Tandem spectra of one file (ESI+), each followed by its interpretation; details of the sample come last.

{"SpectrumId": "F1", "PrecursorMz": 360.1277, "PrecursorCharge": "1+", "mass_to_charge": [159.0795, 177.0542, 191.0687, 219.0639, 233.0802, 235.0952, 261.0742, 279.0846, 279.1171, 297.0970, 307.0800, 307.1159, 311.0729, 325.0534, 325.0901, 325.1277, 343.0633, 343.1006], "h": [14, 15, 15, 19, 30, 15, 18, 51, 21, 69, 42, 37, 17, 23, 100, 36, 17, 88], "assignment": ["C11H11O+", "C10H9O3+ (loss of C5H13NO6)", "C11H11O3+ (loss of C4H11NO6)", "C12H11O4+ (loss of C3H11NO5)", "C13H13O4+ (loss of C2H9NO5)", "C13H15O4+ (loss of C2H7NO5)", "C14H13O5+ (loss of CH9NO4)", "C14H15O6+ (loss of CH7NO3)", "", "", "C15H15O7+ (loss of 2 H2O + NH3)", "", "", "", "C15H17O8+ (loss of H2O + NH3)", "", "", "C15H19O9+ (loss of NH3)"]}
Assignment: Likely formula C15H18O9 ([M+NH4]+, ion C15H22NO9+). Retention 118 s.

{"SpectrumId": "F2", "PrecursorMz": 276.1217, "PrecursorCharge": "1+", "mass_to_charge": [131.0724, 146.0957, 191.0932, 202.0853, 217.1090, 232.1324, 276.1216], "h": [47, 73, 92, 6, 6, 4, 100], "assignment": ["C9H9N+•", "C10H12N+ (loss of C5H6O4)", "C11H13NO2+•", "C12H12NO2+ (loss of C3H6O2)", "", "C14H18NO2+ (loss of CO2)", "C15H18NO4+ (precursor)"]}
Assignment: Likely formula C15H17NO4 ([M+H]+, ion C15H18NO4+). Retention 145 s.

{"SpectrumId": "F3", "PrecursorMz": 360.1274, "PrecursorCharge": "1+", "mass_to_charge": [121.0642, 135.0796, 149.0594, 191.0693, 191.1061, 219.0644, 235.0966, 237.0747, 261.0740, 261.1119, 279.0852, 279.1216, 297.0952, 307.0788, 307.1162, 325.0904, 325.1265, 343.1021], "h": [14, 11, 10, 12, 10, 11, 11, 12, 23, 26, 34, 11, 51, 42, 40, 100, 35, 55], "assignment": ["C8H9O+", "C9H11O+", "C9H9O2+", "C11H11O3+ (loss of C4H11NO6)", "C12H15O2+ (loss of C3H7NO7)", "C12H11O4+ (loss of C3H11NO5)", "", "C12H13O5+ (loss of C3H9NO4)", "C14H13O5+ (loss of CH9NO4)", "", "C14H15O6+ (loss of CH7NO3)", "", "C14H17O7+ (loss of CH5NO2)", "", "", "C15H17O8+ (loss of H2O + NH3)", "", ""]}
Assignment: Likely formula C15H18O9 ([M+NH4]+, ion C15H22NO9+). Retention 148 s.

{"SpectrumId": "F4", "PrecursorMz": 328.2314, "PrecursorCharge": "1+", "mass_to_charge": [89.0594, 103.0385, 133.0854, 177.1114, 187.0748, 205.0851, 219.1010, 233.0805, 247.0953, 265.1040, 275.0901, 283.1739, 292.1513, 293.1007, 310.1307, 310.1642, 311.0746, 311.1084], "h": [84, 14, 58, 21, 4, 9, 4, 7, 13, 13, 11, 100, 4, 25, 7, 14, 5, 30], "assignment": ["C4H9O2+", "C4H7O3+", "C6H13O3+ (loss of C8H21NO4)", "C8H17O4+ (loss of C6H17NO3)", "", "", "", "", "", "", "", "C12H27O7+ (loss of C2H7N)", "", "", "", "", "", ""]}
Assignment: Likely formula C14H30O7 ([M+NH4]+, ion C14H34NO7+). Class: Organooxygen compounds. Retention 172 s.

{"SpectrumId": "F5", "PrecursorMz": 334.1269, "PrecursorCharge": "1+", "mass_to_charge": [107.0721, 120.0804, 121.0884, 146.0955, 190.0853, 204.1007, 230.0437, 230.1163, 232.0593, 244.0595, 262.0703, 271.0799, 281.0994, 290.1369, 299.0742, 299.1112, 316.1181, 334.1269], "h": [3, 4, 3, 2, 3, 2, 2, 5, 4, 12, 4, 2, 2, 18, 3, 2, 3, 100], "assignment": ["C7H9N+•", "C8H10N+", "C8H11N+•", "C10H12N+ (loss of C7H8O6)", "C11H12NO2+ (loss of C6H8O4)", "C12H14NO2+ (loss of C5H6O4)", "C12H8NO4+ (loss of C5H12O2)", "C14H16NO2+ (loss of C3H4O4)", "C12H10NO4+ (loss of C5H10O2)", "C13H10NO4+ (loss of C4H10O2)", "C13H12NO5+ (loss of C4H8O)", "", "", "C16H20NO4+ (loss of CO2)", "", "", "", "C17H20NO6+ (precursor)"]}
Assignment: Tentative composition C17H20NO6+. Retention 136 s.

{"SpectrumId": "F6", "PrecursorMz": 404.1533, "PrecursorCharge": "1+", "mass_to_charge": [187.0754, 191.0696, 217.0848, 221.0800, 249.0753, 295.0803, 305.1005, 309.0589, 323.0741, 323.1114, 333.0953, 341.0856, 341.1216, 351.1054, 351.1432, 369.0784, 369.1166, 387.1293], "h": [17, 19, 19, 18, 21, 18, 41, 36, 38, 47, 36, 33, 36, 75, 29, 44, 100, 29], "assignment": ["C12H11O2+", "C11H11O3+", "C13H13O3+ (loss of C4H13NO7)", "C12H13O4+ (loss of C5H13NO6)", "", "C14H15O7+ (loss of C3H11NO3)", "C16H17O6+ (loss of CH9NO4)", "C14H13O8+ (loss of C3H13NO2)", "C15H15O8+ (loss of C2H11NO2)", "C16H19O7+ (loss of CH7NO3)", "C17H17O7+ (loss of H9NO3)", "C15H17O9+ (loss of C2H9NO)", "C16H21O8+ (loss of CH5NO2)", "C17H19O8+ (loss of 2 H2O + NH3)", "", "", "C17H21O9+ (loss of H2O + NH3)", ""]}
Assignment: Likely formula C17H22O10 ([M+NH4]+, ion C17H26NO10+). Retention 167 s.

{"SpectrumId": "F7", "PrecursorMz": 304.1162, "PrecursorCharge": "1+", "mass_to_charge": [108.0803, 122.0597, 166.0857, 174.0908, 176.1063, 181.0848, 202.0853, 218.0802, 220.0960, 241.1051, 242.1166, 251.0907, 260.1264, 269.0645, 269.1004, 286.1059, 287.1107, 304.1164], "h": [1, 2, 3, 7, 4, 1, 29, 14, 11, 1, 4, 3, 12, 3, 6, 3, 4, 100], "assignment": ["C7H10N+ (loss of C9H8O5)", "C7H8NO+ (loss of C9H10O4)", "C9H12NO2+ (loss of C7H6O3)", "C11H12NO+ (loss of C5H6O4)", "C11H14NO+ (loss of C5H4O4)", "C10H13O3+ (loss of C6H5NO2)", "C12H12NO2+ (loss of C4H6O3)", "C12H12NO3+ (loss of C4H6O2)", "C12H14NO3+ (loss of C4H4O2)", "", "C15H16NO2+ (loss of CH2O3)", "C13H15O5+ (loss of C3H3N)", "C15H18NO3+ (loss of CO2)", "", "", "C16H16NO4+ (loss of H2O)", "", "C16H18NO5+ (precursor)"]}
Assignment: Tentative composition C16H18NO5+. Retention 135 s.

{"SpectrumId": "F8", "PrecursorMz": 202.1792, "PrecursorCharge": "1+", "mass_to_charge": [83.0489, 86.0597, 90.0546, 97.0645, 98.0597, 110.0599, 114.0907, 115.0748, 128.0705, 130.0854, 130.1221, 142.0857, 160.0961, 167.2074, 170.1535, 184.1326, 185.0799, 202.1793], "h": [24, 2, 2, 2, 2, 2, 2, 8, 2, 3, 29, 7, 2, 2, 3, 7, 3, 100], "assignment": ["C5H7O+ (loss of C6H17NO)", "C4H8NO+ (loss of C7H16O)", "C3H8NO2+ (loss of C8H16)", "C6H9O+ (loss of C5H15NO)", "C5H8NO+ (loss of C6H16O)", "", "C6H12NO+ (loss of C5H12O)", "C6H11O2+ (loss of C5H13N)", "", "C6H12NO2+ (loss of C5H12)", "C7H16NO+ (loss of C4H8O)", "", "", "", "C10H20NO+ (loss of CH4O)", "", "", "C11H24NO2+ (precursor)"]}
Assignment: The ion is C11H24NO2+. Retention 152 s.

{"SpectrumId": "F9", "PrecursorMz": 374.1430, "PrecursorCharge": "1+", "mass_to_charge": [149.0592, 205.0846, 219.0635, 233.0792, 247.0948, 265.1055, 275.0902, 279.0855, 293.0665, 293.1008, 311.0759, 311.1111, 321.0949, 321.1313, 339.0700, 339.1066, 357.0809, 357.1178], "h": [13, 12, 13, 13, 14, 21, 12, 12, 16, 44, 25, 33, 55, 27, 32, 100, 20, 67], "assignment": ["C9H9O2+", "C12H13O3+ (loss of C4H11NO6)", "", "C13H13O4+ (loss of C3H11NO5)", "C14H15O4+ (loss of C2H9NO5)", "C14H17O5+ (loss of C2H7NO4)", "C15H15O5+ (loss of CH9NO4)", "C14H15O6+ (loss of C2H9NO3)", "", "C15H17O6+ (loss of CH7NO3)", "", "C15H19O7+ (loss of CH5NO2)", "C16H17O7+ (loss of 2 H2O + NH3)", "", "", "C16H19O8+ (loss of H2O + NH3)", "", ""]}
Assignment: Likely formula C16H20O9 ([M+NH4]+, ion C16H24NO9+). Retention 149 s.

{"SpectrumId": "F10", "PrecursorMz": 334.1269, "PrecursorCharge": "1+", "mass_to_charge": [107.0725, 120.0801, 131.0720, 146.0957, 190.0853, 204.1014, 205.1089, 230.1162, 244.1323, 246.1470, 258.1113, 281.1006, 288.1217, 290.1371, 299.0748, 299.1086, 316.1178, 334.1273], "h": [17, 14, 13, 37, 38, 14, 30, 23, 19, 12, 8, 10, 7, 94, 9, 11, 9, 100], "assignment": ["C7H9N+•", "C8H10N+", "C9H9N+•", "C10H12N+ (loss of C7H8O6)", "C11H12NO2+ (loss of C6H8O4)", "C12H14NO2+ (loss of C5H6O4)", "C12H15NO2+•", "C14H16NO2+ (loss of C3H4O4)", "C15H18NO2+ (loss of C2H2O4)", "C15H20NO2+ (loss of C2O4)", "C15H16NO3+ (loss of C2H4O3)", "C14H17O6+ (loss of C3H3N)", "C16H18NO4+ (loss of CH2O2)", "C16H20NO4+ (loss of CO2)", "", "", "", "C17H20NO6+ (precursor)"]}
Assignment: Tentative composition C17H20NO6+. Retention 156 s.

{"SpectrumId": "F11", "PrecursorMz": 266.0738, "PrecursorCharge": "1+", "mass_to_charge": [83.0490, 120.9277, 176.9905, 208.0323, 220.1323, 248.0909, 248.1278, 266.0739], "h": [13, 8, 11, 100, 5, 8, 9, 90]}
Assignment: Unassigned. Retention 160 s.

{"SpectrumId": "F12", "PrecursorMz": 170.1532, "PrecursorCharge": "1+", "mass_to_charge": [83.0490, 99.0549, 110.0960, 128.9503, 146.9606, 170.1533], "h": [100, 28, 5, 7, 6, 42], "assignment": ["C5H7O+ (loss of C5H13N)", "", "C7H12N+ (loss of C3H8O)", "", "", "C10H20NO+ (precursor)"]}
Assignment: The ion is C10H20NO+. Retention 155 s.

{"SpectrumId": "F13", "PrecursorMz": 293.1117, "PrecursorCharge": "1+", "mass_to_charge": [129.0654, 233.0912, 247.1075, 249.1223, 257.0897, 275.1012, 275.1367, 293.1117], "h": [1, 1, 1, 8, 1, 12, 3, 100], "assignment": ["C5H9N2O2+ (loss of C9H8O3)", "C12H13N2O3+ (loss of C2H4O2)", "C13H15N2O3+ (loss of CH2O2)", "C13H17N2O3+ (loss of CO2)", "", "C14H15N2O4+ (loss of H2O)", "", "C14H17N2O5+ (precursor)"]}
Assignment: The ion is C14H17N2O5+. Retention 138 s.

{"SpectrumId": "F14", "PrecursorMz": 288.1215, "PrecursorCharge": "1+", "mass_to_charge": [107.0726, 144.0804, 170.0958, 186.0900, 214.0854, 215.0934, 228.1024, 235.0951, 244.1319, 253.1062, 256.0955, 260.1269, 270.0744, 271.0796, 271.1162, 288.1215], "h": [2, 1, 21, 2, 2, 13, 2, 1, 1, 2, 1, 2, 1, 1, 1, 100], "assignment": ["C7H9N+•", "C10H10N+ (loss of C6H8O4)", "C12H12N+ (loss of C4H6O4)", "C12H12NO+ (loss of C4H6O3)", "C13H12NO2+ (loss of C3H6O2)", "C13H13NO2+•", "", "C13H15O4+ (loss of C3H3N)", "C15H18NO2+ (loss of CO2)", "", "C15H14NO3+ (loss of CH4O)", "C15H18NO3+ (loss of CO)", "", "", "", "C16H18NO4+ (precursor)"]}
Assignment: Tentative composition C16H18NO4+. Retention 153 s.

{"SpectrumId": "F15", "PrecursorMz": 346.1482, "PrecursorCharge": "1+", "mass_to_charge": [193.0850, 205.0854, 219.1008, 247.0953, 251.0895, 265.0697, 265.1061, 275.0907, 283.0804, 283.1128, 293.1001, 293.1368, 311.0738, 311.1105, 311.1459, 328.1758, 329.0845, 329.1213], "h": [19, 29, 25, 32, 33, 23, 59, 22, 36, 39, 62, 22, 44, 100, 16, 38, 26, 46], "assignment": ["C11H13O3+ (loss of C4H11NO5)", "C12H13O3+ (loss of C3H11NO5)", "C13H15O3+ (loss of C2H9NO5)", "C14H15O4+ (loss of CH9NO4)", "C13H15O5+ (loss of C2H9NO3)", "C13H13O6+ (loss of C2H11NO2)", "C14H17O5+ (loss of CH7NO3)", "C15H15O5+ (loss of H9NO3)", "C13H15O7+ (loss of C2H9NO)", "", "C15H17O6+ (loss of 2 H2O + NH3)", "", "", "C15H19O7+ (loss of H2O + NH3)", "", "", "", "C15H21O8+ (loss of NH3)"]}
Assignment: Likely formula C15H20O8 ([M+NH4]+, ion C15H24NO8+). Retention 167 s.

{"SpectrumId": "F16", "PrecursorMz": 168.1375, "PrecursorCharge": "1+", "mass_to_charge": [83.0490, 84.0806, 84.9595, 85.9628, 86.0963, 102.9699, 112.0751, 120.9802, 125.0829, 126.0909, 150.0910, 168.1377], "h": [13, 10, 36, 8, 7, 9, 3, 5, 3, 41, 3, 100], "assignment": ["C5H7O+ (loss of C5H11N)", "C5H10N+ (loss of C5H8O)", "", "", "C5H12N+ (loss of C5H6O)", "", "C6H10NO+ (loss of C4H8)", "", "", "C7H12NO+ (loss of C3H6)", "", "C10H18NO+ (precursor)"]}
Assignment: The ion is C10H18NO+. Retention 124 s.

{"SpectrumId": "F17", "PrecursorMz": 278.1373, "PrecursorCharge": "1+", "mass_to_charge": [107.0724, 120.0801, 121.0880, 192.1008, 234.1477, 260.1265, 278.1371], "h": [13, 5, 2, 1, 17, 2, 100], "assignment": ["C7H9N+•", "C8H10N+ (loss of C7H10O4)", "C8H11N+•", "C11H14NO2+ (loss of C4H6O2)", "C14H20NO2+ (loss of CO2)", "C15H18NO3+ (loss of H2O)", "C15H20NO4+ (precursor)"]}
Assignment: The ion is C15H20NO4+. Retention 138 s.

{"SpectrumId": "F18", "PrecursorMz": 263.1225, "PrecursorCharge": "1+", "mass_to_charge": [98.0597, 99.0437, 116.0335, 116.0700, 124.0750, 130.0858, 131.0695, 142.0858, 148.0962, 152.0698, 170.0805, 174.1122, 184.0956, 202.1068, 213.0856, 231.0966, 245.0912, 245.1120], "h": [100, 20, 7, 18, 9, 25, 11, 10, 61, 16, 76, 13, 10, 10, 16, 42, 5, 58], "assignment": ["C5H8NO+ (loss of C5H11NO5)", "C5H7O2+ (loss of C5H12N2O4)", "C4H6NO3+ (loss of C6H13NO3)", "C5H10NO2+ (loss of C5H9NO4)", "C7H10NO+ (loss of C3H9NO5)", "C6H12NO2+ (loss of C4H7NO4)", "C6H11O3+ (loss of C4H8N2O3)", "C7H12NO2+ (loss of C3H7NO4)", "C6H14NO3+ (loss of C4H5NO3)", "C8H10NO2+ (loss of C2H9NO4)", "C8H12NO3+ (loss of C2H7NO3)", "C8H16NO3+ (loss of C2H3NO3)", "C9H14NO3+ (loss of CH5NO3)", "C9H16NO4+ (loss of CH3NO2)", "C9H13N2O4+ (loss of CH6O2)", "C9H15N2O5+ (loss of CH4O)", "", "C10H17N2O5+ (loss of H2O)"]}
Assignment: Likely formula C10H18N2O6 ([M+H]+, ion C10H19N2O6+). Retention 117 s.

{"SpectrumId": "F19", "PrecursorMz": 386.1430, "PrecursorCharge": "1+", "mass_to_charge": [189.0908, 201.0894, 217.0848, 243.1014, 245.0797, 259.0952, 287.1269, 305.1004, 307.1149, 315.1208, 323.0748, 323.1111, 333.0972, 333.1274, 351.0704, 351.1061, 351.1438, 369.1161], "h": [22, 20, 25, 21, 23, 25, 23, 26, 13, 24, 22, 43, 46, 42, 26, 100, 36, 53], "assignment": ["C12H13O2+ (loss of C5H11NO7)", "C13H13O2+ (loss of C4H11NO7)", "C13H13O3+ (loss of C4H11NO6)", "C15H15O3+ (loss of C2H9NO6)", "C14H13O4+ (loss of C3H11NO5)", "C15H15O4+ (loss of C2H9NO5)", "", "C16H17O6+ (loss of CH7NO3)", "", "", "C15H15O8+ (loss of C2H9NO)", "C16H19O7+ (loss of CH5NO2)", "", "", "", "C17H19O8+ (loss of H2O + NH3)", "", "C17H21O9+ (loss of NH3)"]}
Assignment: Likely formula C17H20O9 ([M+NH4]+, ion C17H24NO9+). Retention 169 s.

{"SpectrumId": "F20", "PrecursorMz": 276.0853, "PrecursorCharge": "1+", "mass_to_charge": [107.0724, 131.0723, 146.0957, 191.0931, 232.1322, 276.0858], "h": [8, 53, 79, 100, 4, 28], "assignment": ["", "C9H9N+•", "C10H12N+ (loss of C4H2O5)", "C11H13NO2+•", "", "C14H14NO5+ (precursor)"]}
Assignment: Tentative composition C14H14NO5+. This ion alone may not settle the call. Retention 129 s.

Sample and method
Source given for the study: environmental samples
Instrument: Q Exactive
Run details: setting: Amazon rain-forest soil; method: C18 reverse phase, positive mode, Q Exactive; material: soil dissolved organic matter; extract: solid phase extraction (PPL), methanol
Project: Soil DOM
MassIVE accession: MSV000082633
